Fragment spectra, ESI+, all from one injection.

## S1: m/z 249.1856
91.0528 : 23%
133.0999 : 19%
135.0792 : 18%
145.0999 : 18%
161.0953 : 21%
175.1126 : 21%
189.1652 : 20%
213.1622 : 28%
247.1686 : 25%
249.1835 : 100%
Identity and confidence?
Composition C16H25O2+; not identified further. Retention 228 s.
Annotated peaks: 91.0528 C7H7+ | 133.0999 C10H13+ | 135.0792 C9H11O+ | 145.0999 C11H13+ | 161.0953 C11H13O+ (C5H12O lost) | 175.1126 C12H15O+ (C4H10O lost) | 189.1652 C14H21+ (C2H4O2 lost) | 213.1622 C16H21+ (2 H2O lost) | 249.1835 C16H25O2+ (precursor)

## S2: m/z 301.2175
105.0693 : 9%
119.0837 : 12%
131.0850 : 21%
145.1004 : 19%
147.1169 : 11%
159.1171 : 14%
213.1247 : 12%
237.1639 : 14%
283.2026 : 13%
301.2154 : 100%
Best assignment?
Composition C20H29O2+; not identified further. Retention 286 s.
Annotated peaks: 105.0693 C8H9+ | 119.0837 C9H11+ | 131.0850 C10H11+ | 145.1004 C11H13+ | 147.1169 C11H15+ | 159.1171 C12H15+ | 237.1639 C18H21+ (C2H8O2 lost) | 283.2026 C20H27O+ (H2O lost) | 301.2154 C20H29O2+ (precursor)

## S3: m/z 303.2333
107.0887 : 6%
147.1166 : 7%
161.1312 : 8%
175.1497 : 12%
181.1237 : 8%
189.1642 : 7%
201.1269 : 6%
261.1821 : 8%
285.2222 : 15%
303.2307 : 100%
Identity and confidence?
Composition C20H31O2+; not identified further. Retention 451 s.
Annotated peaks: 147.1166 C11H15+ | 161.1312 C12H17+ | 175.1497 C13H19+ | 181.1237 C11H17O2+ | 189.1642 C14H21+ | 201.1269 C14H17O+ | 261.1821 C17H25O2+ (C3H6 lost) | 285.2222 C20H29O+ (H2O lost) | 303.2307 C20H31O2+ (precursor)

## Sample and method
Sample origin: Cyanobacteria
Mass spectrometer: maXis
Preparation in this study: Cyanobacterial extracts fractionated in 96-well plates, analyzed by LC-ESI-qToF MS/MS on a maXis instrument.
Method: LC-ESI-qToF MS/MS, maXis
Dataset: Cyanobacteria
Accession: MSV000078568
